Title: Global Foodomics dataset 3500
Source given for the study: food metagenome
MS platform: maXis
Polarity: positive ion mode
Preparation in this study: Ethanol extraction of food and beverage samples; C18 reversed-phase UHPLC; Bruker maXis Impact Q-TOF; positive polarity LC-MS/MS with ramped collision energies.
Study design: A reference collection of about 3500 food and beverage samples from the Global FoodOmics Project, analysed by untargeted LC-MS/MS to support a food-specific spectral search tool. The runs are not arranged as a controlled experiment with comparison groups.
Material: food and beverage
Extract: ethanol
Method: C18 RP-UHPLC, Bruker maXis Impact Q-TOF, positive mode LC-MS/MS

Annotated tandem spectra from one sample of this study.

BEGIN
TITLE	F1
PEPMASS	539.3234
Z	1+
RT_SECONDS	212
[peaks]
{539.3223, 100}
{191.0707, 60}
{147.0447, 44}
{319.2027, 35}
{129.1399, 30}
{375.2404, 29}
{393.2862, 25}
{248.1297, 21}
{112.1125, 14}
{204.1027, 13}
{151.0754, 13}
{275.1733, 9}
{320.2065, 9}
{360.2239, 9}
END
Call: C30H43N4O5+; most likely C30H42N4O5 as [M+H]+. No structure assigned. (p = 0.99).
Assigned peaks: 112.1125 C7H14N+; 147.0447 C9H7O2+; 151.0754 C9H11O2+; 191.0707 C11H11O3+; 204.1027 C12H14NO2+; 319.2027 C18H27N2O3+; 375.2404 C20H31N4O3+; 393.2862 C21H37N4O3+; 539.3223 C30H43N4O5+ precursor
Possible structures for C30H42N4O5 [M+H]+ (probability): COc1ccc(C=CC(=O)N2CCCCNCCCNC(c3ccc(O)cc3)CC(=O)NCCC2)cc1OC (in silico) 13%; none of these 87%

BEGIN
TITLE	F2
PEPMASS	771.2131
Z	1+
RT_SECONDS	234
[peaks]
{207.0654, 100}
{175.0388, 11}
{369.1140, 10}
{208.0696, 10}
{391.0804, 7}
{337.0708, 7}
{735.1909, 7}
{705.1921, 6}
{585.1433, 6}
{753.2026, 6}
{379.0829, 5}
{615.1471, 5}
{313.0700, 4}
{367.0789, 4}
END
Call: The ion is C37H39O18+. (p = 1.00).
Assigned peaks: 175.0388 C10H7O3+; 207.0654 C11H11O4+; 337.0708 C19H13O6+; 369.1140 C24H17O4+; 379.0829 C21H15O7+; 735.1909 C37H35O16+ (2 H2O lost); 753.2026 C37H37O17+ (H2O lost)

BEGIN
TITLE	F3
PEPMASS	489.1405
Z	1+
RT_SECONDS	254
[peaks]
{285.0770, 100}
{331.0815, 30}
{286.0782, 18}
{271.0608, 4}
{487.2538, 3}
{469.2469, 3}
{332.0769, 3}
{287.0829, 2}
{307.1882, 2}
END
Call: C24H25O11+; most likely C24H24O11 as [M+H]+. No structure assigned. (p = 0.94).
Assigned peaks: 271.0608 C15H11O5+; 285.0770 C16H13O5+; 331.0815 C17H15O7+
Possible structures for C24H24O11 [M+H]+ (probability): Acetylglycitin, COc1cc2c(=O)c(-c3ccc(O)cc3)coc2cc1OC1OC(COC(C)=O)C(O)C(O)C1O 9%; COc1ccc(-c2cc(=O)c3c(O)cc(OC4OC(COC(C)=O)C(O)C(O)C4O)cc3o2)cc1 5%; none of these 86%

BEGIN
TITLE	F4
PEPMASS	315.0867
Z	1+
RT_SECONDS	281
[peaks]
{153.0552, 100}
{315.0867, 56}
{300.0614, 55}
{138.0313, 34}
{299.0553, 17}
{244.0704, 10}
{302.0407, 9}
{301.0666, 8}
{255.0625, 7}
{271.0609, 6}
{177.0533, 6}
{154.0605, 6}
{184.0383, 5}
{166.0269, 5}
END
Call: The ion is C17H15O6+. (p = 0.99).
Assigned peaks: 138.0313 C7H6O3+•; 153.0552 C8H9O3+; 271.0609 C15H11O5+ (C2H4O lost); 299.0553 C16H11O6+ (CH4 lost); 315.0867 C17H15O6+ precursor

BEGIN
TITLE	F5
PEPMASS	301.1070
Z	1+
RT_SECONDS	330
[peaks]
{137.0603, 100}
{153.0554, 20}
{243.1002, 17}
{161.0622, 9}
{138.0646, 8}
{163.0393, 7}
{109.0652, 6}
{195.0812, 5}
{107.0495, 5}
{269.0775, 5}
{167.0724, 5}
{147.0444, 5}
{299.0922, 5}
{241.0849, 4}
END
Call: C17H17O5+; most likely C17H16O5 as [M+H]+. No structure assigned. (p = 0.92).
Assigned peaks: 107.0495 C7H7O+; 109.0652 C7H9O+; 137.0603 C8H9O2+; 147.0444 C9H7O2+; 153.0554 C8H9O3+; 163.0393 C9H7O3+; 195.0812 C14H11O+
Possible structures for C17H16O5 [M+H]+ (probability): 4-Hydroxyhomopterocarpin, COc1ccc2c(c1)OC1c3ccc(OC)c(O)c3OCC21 6%; 8-Hydroxy-3,9-dimethoxypterocarpan, COc1ccc2c(c1)OCC1c3cc(O)c(OC)cc3OC21 5%; none of these 89%

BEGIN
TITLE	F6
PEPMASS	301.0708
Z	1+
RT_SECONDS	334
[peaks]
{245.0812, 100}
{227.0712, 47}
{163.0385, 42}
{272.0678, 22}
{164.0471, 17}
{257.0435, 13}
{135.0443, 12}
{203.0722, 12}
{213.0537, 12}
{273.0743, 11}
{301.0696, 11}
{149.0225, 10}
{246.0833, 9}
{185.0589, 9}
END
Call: The ion is C16H13O6+. (p = 1.00).
Assigned peaks: 135.0443 C8H7O2+; 163.0385 C9H7O3+; 164.0471 C9H8O3+•; 227.0712 C14H11O3+ (C2H2O3 lost); 245.0812 C14H13O4+ (C2O2 lost); 272.0678 C15H12O5+•; 301.0696 C16H13O6+ precursor

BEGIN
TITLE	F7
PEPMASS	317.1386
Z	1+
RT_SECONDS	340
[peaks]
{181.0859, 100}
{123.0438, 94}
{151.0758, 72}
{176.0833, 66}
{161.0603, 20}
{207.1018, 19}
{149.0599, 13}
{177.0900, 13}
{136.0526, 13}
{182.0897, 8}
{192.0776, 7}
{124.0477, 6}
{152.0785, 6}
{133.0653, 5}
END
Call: C18H21O5+; most likely C18H20O5 as [M+H]+. No structure assigned. (p = 1.00).
Assigned peaks: 123.0438 C7H7O2+; 133.0653 C9H9O+; 136.0526 C8H8O2+•; 149.0599 C9H9O2+; 151.0758 C9H11O2+; 161.0603 C10H9O2+; 176.0833 C11H12O2+•; 181.0859 C10H13O3+; 207.1018 C12H15O3+
Possible structures for C18H20O5 [M+H]+ (probability): 7-Hydroxy-2',4',5'-trimethoxyisoflavan, COc1cc(OC)c(C2COc3cc(O)ccc3C2)cc1OC 36%; COc1ccc(C2COc3cc(O)ccc3C2)c(OC)c1OC 15%; none of these 49%

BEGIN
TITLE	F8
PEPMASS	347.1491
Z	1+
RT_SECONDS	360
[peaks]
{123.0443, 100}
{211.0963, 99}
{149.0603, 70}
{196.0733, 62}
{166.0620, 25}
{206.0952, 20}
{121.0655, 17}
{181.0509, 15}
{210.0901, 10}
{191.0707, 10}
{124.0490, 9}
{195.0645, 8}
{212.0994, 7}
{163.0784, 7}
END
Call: C19H23O6+; most likely C19H22O6 as [M+H]+. No structure assigned. Likely class: Isoflavonoids. (p = 0.99).
Assigned peaks: 121.0655 C8H9O+; 123.0443 C7H7O2+; 149.0603 C9H9O2+; 166.0620 C9H10O3+•; 191.0707 C11H11O3+; 196.0733 C10H12O4+•; 210.0901 C11H14O4+•; 211.0963 C11H15O4+
Possible structures for C19H22O6 [M+H]+ (probability): COc1cc(C2COc3cc(O)ccc3C2)c(OC)c(OC)c1OC (in silico) 15%; COc1cc(OC)c(C2COc3cc(O)ccc3C2)c(OC)c1OC (in silico) 3%; none of these 82%

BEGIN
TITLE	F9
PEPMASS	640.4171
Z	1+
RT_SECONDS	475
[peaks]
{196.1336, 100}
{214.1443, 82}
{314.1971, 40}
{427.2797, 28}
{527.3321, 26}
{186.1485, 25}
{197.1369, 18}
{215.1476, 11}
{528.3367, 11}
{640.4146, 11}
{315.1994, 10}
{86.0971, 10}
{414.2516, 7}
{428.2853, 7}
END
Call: Putatively Enniatin B (C33H57N3O9, [M+H]+): CC(C)C1OC(=O)C(C(C)C)N(C)C(=O)C(C(C)C)OC(=O)C(C(C)C)N(C)C(=O)C(C(C)C)OC(=O)C(C(C)C)N(C)C1=O. Belongs to Peptidomimetics.
Assigned peaks: 86.0971 C5H12N+; 186.1485 C10H20NO2+; 196.1336 C11H18NO2+; 214.1443 C11H20NO3+; 314.1971 C16H28NO5+; 427.2797 C22H39N2O6+; 527.3321 C27H47N2O8+; 640.4146 C33H58N3O9+ precursor

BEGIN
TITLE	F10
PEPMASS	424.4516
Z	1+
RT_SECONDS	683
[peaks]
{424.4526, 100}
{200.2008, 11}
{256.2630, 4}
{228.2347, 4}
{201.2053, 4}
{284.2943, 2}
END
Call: C28H58NO+; most likely C28H57NO as [M+H]+. No structure assigned. (p = 0.97).
Assigned peaks: 200.2008 C12H26NO+; 284.2943 C18H38NO+; 424.4526 C28H58NO+ precursor
Possible structures for C28H57NO [M+H]+ (probability): N-hexadecyldodecanamide, CCCCCCCCCCCCCCCCNC(=O)CCCCCCCCCCC 46%; N-dodecylhexadecanamide, CCCCCCCCCCCCCCCC(=O)NCCCCCCCCCCCC 14%; N-octadecyldecanamide, CCCCCCCCCCCCCCCCCCNC(=O)CCCCCCCCC 7%; N-octylicosanamide, CCCCCCCCCCCCCCCCCCCC(=O)NCCCCCCCC 4%; N-tetradecyltetradecanamide, CCCCCCCCCCCCCCNC(=O)CCCCCCCCCCCCC 3%; none of these 26%
